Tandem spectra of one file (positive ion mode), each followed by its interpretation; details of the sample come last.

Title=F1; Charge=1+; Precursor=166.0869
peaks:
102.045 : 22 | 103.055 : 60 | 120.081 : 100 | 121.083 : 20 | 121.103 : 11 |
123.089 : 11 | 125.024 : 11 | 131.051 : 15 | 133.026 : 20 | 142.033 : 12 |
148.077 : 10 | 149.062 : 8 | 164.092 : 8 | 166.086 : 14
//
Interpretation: Likely formula C9H11NO2 ([M+H]+, ion C9H12NO2+). (p = 0.96). Observed at 179 s.
Chance of each structure for C9H11NO2 [M+H]+: 10% Phenylalanine, NC(Cc1ccccc1)C(=O)O; 5% Atrolactamide, CC(O)(C(N)=O)c1ccccc1; 85% not listed
Fragment ions: 103.055 C8H7+ (loss of CH5NO2); 120.081 C8H10N+ (loss of CH2O2); 166.086 C9H12NO2+ (precursor)

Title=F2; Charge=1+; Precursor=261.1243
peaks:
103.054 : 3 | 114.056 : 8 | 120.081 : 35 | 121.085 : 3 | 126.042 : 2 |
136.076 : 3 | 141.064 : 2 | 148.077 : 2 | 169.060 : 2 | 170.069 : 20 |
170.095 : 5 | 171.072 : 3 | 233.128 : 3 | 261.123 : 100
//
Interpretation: Formula C14H16N2O3, ion [M+H]+. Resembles cyclo(Phe-4-Hyp) (O=C1NC(Cc2ccccc2)C(=O)N2CC(O)CC12) but not peak for peak; possibly an isomer. Observed at 182 s.
Fragment ions: 103.054 C8H7+; 114.056 C5H8NO2+; 120.081 C8H10N+; 233.128 C13H17N2O2+ (loss of CO); 261.123 C14H17N2O3+ (precursor)

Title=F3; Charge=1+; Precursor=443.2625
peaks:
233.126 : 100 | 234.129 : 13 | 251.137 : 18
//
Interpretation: The ion is C22H36N4NaO4+. (p = 0.97). Observed at 199 s.

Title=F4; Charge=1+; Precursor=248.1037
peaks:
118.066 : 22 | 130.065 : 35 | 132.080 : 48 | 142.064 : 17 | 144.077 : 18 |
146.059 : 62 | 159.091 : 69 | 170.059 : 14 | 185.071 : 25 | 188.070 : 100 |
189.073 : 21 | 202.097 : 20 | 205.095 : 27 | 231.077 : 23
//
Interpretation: C12H13N3O3, [M+H]+: NC(=O)NC(Cc1c[nH]c2ccccc12)C(=O)O or an isomer (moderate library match). Observed at 212 s.
Fragment ions: 118.066 C8H8N+; 130.065 C9H8N+; 132.080 C9H10N+; 142.064 C10H8N+; 144.077 C5H10N3O2+; 146.059 C9H8NO+; 159.091 C10H11N2+ (loss of C2H3NO3); 170.059 C11H8NO+ (loss of CH6N2O2); 185.071 C11H9N2O+ (loss of CH5NO2); 188.070 C11H10NO2+ (loss of CH4N2O); 202.097 C11H12N3O+ (loss of CH2O2); 205.095 C11H13N2O2+ (loss of HNCO); 231.077 C12H11N2O3+ (loss of NH3)

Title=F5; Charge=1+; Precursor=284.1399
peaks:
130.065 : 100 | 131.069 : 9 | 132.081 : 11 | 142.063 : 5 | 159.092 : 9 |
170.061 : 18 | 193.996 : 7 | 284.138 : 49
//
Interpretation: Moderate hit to cyclo(L-Trp-L-Pro), C1(=O)C(Cc2c[nH]c3ccccc23)NC(=O)C2CCCN12; C16H17N3O2 as [M+H]+. The formula is firmer than the structure. Class: Organic acids and derivatives > Carboxylic acids and derivatives. Observed at 242 s.
Fragment ions: 130.065 C9H8N+; 132.081 C9H10N+; 159.092 C10H11N2+; 170.061 C11H8NO+; 284.138 C16H18N3O2+ (precursor)

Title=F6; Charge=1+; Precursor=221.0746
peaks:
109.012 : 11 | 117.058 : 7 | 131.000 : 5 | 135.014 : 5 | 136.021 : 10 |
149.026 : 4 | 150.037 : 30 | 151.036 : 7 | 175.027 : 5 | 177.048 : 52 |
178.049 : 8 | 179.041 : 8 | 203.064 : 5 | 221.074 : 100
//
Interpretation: C11H12N2OS, seen as [M+H]+; assigned to 2-(4-Morpholinyl)benzothiazole, c1ccc2sc(N3CCOCC3)nc2c1. Class: Benzothiazoles. (p = 0.90). Observed at 312 s.
Chance of each structure for C11H12N2OS [M+H]+: 90% 2-(4-Morpholinyl)benzothiazole, c1ccc2sc(N3CCOCC3)nc2c1; 10% not listed
Fragment ions: 109.012 C6H5S+; 136.021 C7H6NS+ (loss of C4H7NO); 150.037 C8H8NS+ (loss of C3H5NO); 177.048 C9H9N2S+ (loss of C2H4O); 203.064 C11H11N2S+ (loss of H2O); 221.074 C11H13N2OS+ (precursor)

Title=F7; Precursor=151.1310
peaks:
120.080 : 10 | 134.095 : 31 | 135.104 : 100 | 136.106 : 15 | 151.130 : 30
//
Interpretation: No confident match or formula. Observed at 416 s.

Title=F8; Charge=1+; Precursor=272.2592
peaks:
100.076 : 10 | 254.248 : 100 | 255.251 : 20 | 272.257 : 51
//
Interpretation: Likely formula C16H33NO2 ([M+H]+, ion C16H34NO2+). (p = 0.81). Observed at 436 s.
Chance of each structure for C16H33NO2 [M+H]+: 11% CCCCCCCCCCCCN1CCOC(O)C1 (in silico); 89% not listed
Fragment ions: 100.076 C5H10NO+; 254.248 C16H32NO+ (loss of H2O); 272.257 C16H34NO2+ (precursor)

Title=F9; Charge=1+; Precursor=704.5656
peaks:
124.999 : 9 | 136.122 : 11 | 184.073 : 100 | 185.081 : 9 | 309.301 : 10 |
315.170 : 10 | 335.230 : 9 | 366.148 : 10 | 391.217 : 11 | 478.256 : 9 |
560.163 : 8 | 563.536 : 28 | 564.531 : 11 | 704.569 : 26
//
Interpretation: ether phosphatidylcholine; PC O-31:1; C39H78NO7P; [M+H]+. Sum composition; the individual chains are not resolved. Observed at 617 s.
Fragment ions: 124.999 C2H6O4P+; 184.073 C5H15NO4P+; 185.081 C9H13O4+; 563.536 C37H71O3+

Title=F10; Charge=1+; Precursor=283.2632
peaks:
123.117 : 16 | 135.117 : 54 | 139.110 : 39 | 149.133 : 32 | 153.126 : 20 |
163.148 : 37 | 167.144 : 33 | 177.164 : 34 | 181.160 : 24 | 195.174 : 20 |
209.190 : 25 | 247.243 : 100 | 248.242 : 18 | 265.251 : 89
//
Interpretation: The ion is C18H35O2+. (p = 1.00). Observed at 618 s.
Fragment ions: 123.117 C9H15+; 135.117 C10H15+; 139.110 C9H15O+; 149.133 C11H17+; 153.126 C10H17O+; 167.144 C11H19O+; 181.160 C12H21O+; 195.174 C13H23O+ (loss of C5H12O); 209.190 C14H25O+ (loss of C4H10O); 247.243 C18H31+ (loss of 2 H2O); 265.251 C18H33O+ (loss of H2O)

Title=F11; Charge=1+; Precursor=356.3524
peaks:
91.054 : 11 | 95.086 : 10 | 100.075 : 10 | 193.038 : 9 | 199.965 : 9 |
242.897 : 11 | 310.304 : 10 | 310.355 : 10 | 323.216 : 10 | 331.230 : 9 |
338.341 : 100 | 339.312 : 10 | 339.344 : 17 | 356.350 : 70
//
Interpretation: The ion is C22H46NO2+. (p = 0.95). Observed at 621 s.
Fragment ions: 91.054 C7H7+; 95.086 C7H11+; 100.075 C5H10NO+; 338.341 C22H44NO+ (loss of H2O); 356.350 C22H46NO2+ (precursor)

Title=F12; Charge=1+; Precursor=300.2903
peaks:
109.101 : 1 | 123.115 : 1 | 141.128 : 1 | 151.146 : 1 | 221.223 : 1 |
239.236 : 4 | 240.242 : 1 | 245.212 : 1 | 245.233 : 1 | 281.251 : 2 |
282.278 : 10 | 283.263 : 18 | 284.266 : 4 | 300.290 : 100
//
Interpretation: Likely formula C18H37NO2 ([M+H]+, ion C18H38NO2+). (p = 0.94). Observed at 640 s.
Chance of each structure for C18H37NO2 [M+H]+: 16% Palmitoylethanolamide, CCCCCCCCCCCCCCCC(=O)NCCO; 84% not listed
Fragment ions: 109.101 C8H13+; 123.115 C9H15+; 141.128 C9H17O+; 239.236 C16H31O+ (loss of C2H7NO); 282.278 C18H36NO+ (loss of H2O); 283.263 C18H35O2+ (loss of NH3); 300.290 C18H38NO2+ (precursor)

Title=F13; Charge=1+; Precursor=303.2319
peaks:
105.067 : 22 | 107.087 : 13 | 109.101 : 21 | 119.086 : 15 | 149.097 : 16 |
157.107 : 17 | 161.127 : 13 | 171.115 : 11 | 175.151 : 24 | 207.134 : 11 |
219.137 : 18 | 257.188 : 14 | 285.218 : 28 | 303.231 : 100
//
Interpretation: The ion is C20H31O2+. (p = 0.97). Observed at 667 s.
Fragment ions: 107.087 C8H11+; 109.101 C8H13+; 119.086 C9H11+; 149.097 C10H13O+; 171.115 C13H15+; 219.137 C14H19O2+ (loss of C6H12); 257.188 C18H25O+ (loss of C2H6O); 285.218 C20H29O+ (loss of H2O); 303.231 C20H31O2+ (precursor)

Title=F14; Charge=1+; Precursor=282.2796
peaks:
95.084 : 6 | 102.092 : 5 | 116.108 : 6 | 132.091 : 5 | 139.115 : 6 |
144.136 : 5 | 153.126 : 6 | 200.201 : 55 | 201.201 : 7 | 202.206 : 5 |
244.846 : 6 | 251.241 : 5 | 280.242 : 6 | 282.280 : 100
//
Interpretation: Likely formula C18H35NO ([M+H]+, ion C18H36NO+). (p = 0.91). Observed at 677 s.
Fragment ions: 95.084 C7H11+; 102.092 C5H12NO+; 116.108 C6H14NO+; 153.126 C10H17O+; 200.201 C12H26NO+ (loss of C6H10); 282.280 C18H36NO+ (precursor)

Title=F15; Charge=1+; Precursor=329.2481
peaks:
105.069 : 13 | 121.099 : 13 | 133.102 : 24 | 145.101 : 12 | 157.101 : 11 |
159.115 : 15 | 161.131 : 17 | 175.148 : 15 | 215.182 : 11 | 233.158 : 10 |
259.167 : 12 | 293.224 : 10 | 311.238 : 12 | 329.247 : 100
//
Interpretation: The ion is C22H33O2+. (p = 1.00). Observed at 698 s.
Fragment ions: 105.069 C8H9+; 121.099 C9H13+; 133.102 C10H13+; 145.101 C11H13+; 157.101 C12H13+; 159.115 C12H15+; 161.131 C12H17+; 175.148 C13H19+; 259.167 C17H23O2+ (loss of C5H10); 293.224 C22H29+ (loss of 2 H2O); 311.238 C22H31O+ (loss of H2O); 329.247 C22H33O2+ (precursor)

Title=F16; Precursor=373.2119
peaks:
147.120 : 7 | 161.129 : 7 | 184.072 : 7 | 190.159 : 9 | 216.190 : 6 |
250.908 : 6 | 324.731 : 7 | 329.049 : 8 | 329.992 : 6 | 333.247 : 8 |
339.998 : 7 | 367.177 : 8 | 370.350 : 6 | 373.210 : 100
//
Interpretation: Not annotated. Observed at 699 s.

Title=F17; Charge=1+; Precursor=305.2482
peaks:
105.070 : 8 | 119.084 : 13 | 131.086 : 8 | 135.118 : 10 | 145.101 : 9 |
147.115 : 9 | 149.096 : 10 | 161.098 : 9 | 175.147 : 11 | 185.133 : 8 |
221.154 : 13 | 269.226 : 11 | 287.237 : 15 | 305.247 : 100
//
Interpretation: Level 3: C20H32O2 | [M+H]+ | FA 20:4 or isomer. Double-bond position and branching are not determined. Observed at 706 s.
Fragment ions: 119.084 C9H11+; 131.086 C10H11+; 135.118 C10H15+; 147.115 C11H15+; 149.096 C10H13O+; 175.147 C13H19+; 221.154 C14H21O2+ (loss of C6H12); 269.226 C20H29+ (loss of 2 H2O); 287.237 C20H31O+ (loss of H2O); 305.247 C20H33O2+ (precursor)

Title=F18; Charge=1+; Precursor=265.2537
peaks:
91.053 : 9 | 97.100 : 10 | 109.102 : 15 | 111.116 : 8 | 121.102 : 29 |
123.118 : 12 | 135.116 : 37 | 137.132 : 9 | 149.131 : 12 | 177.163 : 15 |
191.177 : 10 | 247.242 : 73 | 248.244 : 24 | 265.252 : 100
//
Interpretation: The ion is C18H33O+. (p = 1.00). Observed at 713 s.
Fragment ions: 91.053 C7H7+; 97.100 C7H13+; 109.102 C8H13+; 111.116 C8H15+; 121.102 C9H13+; 123.118 C9H15+; 135.116 C10H15+; 137.132 C10H17+; 149.131 C11H17+; 177.163 C13H21+ (loss of C5H12O); 247.242 C18H31+ (loss of H2O); 265.252 C18H33O+ (precursor)

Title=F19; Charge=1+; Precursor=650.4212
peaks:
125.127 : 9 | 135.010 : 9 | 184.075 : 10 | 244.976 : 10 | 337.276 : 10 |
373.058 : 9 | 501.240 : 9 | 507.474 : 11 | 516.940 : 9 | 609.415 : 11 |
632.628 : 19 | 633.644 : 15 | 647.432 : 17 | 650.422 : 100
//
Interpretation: [M+H]+ of PC O-28:7, C36H60NO7P (rule-based lipid annotation). Sum composition; the individual chains are not resolved. Observed at 726 s.

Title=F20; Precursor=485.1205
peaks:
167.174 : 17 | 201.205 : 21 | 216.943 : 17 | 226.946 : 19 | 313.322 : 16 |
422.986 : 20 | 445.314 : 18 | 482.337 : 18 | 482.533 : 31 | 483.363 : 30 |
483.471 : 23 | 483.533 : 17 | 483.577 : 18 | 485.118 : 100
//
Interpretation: No annotation. Observed at 789 s.

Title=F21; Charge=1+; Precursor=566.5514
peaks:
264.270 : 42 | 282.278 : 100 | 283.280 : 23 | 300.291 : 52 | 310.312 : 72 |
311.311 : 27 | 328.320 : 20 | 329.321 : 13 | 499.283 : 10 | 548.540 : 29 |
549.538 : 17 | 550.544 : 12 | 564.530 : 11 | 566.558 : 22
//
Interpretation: Lipid: Cer 18:1;O2/18:0 (C36H71NO3, [M+H]+). Observed at 834 s.
Fragment ions: 264.270 C18H34N+; 282.278 C18H36NO+; 300.291 C18H38NO2+; 310.312 C20H40NO+; 328.320 C20H42NO2+; 548.540 C36H70NO2+ (loss of H2O)

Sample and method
Sample origin: Lactobacillus fermentum
Instrument: maXis
Preparation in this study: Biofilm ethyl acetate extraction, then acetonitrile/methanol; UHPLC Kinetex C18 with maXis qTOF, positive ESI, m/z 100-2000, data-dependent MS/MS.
Material: biofilm extract
Project: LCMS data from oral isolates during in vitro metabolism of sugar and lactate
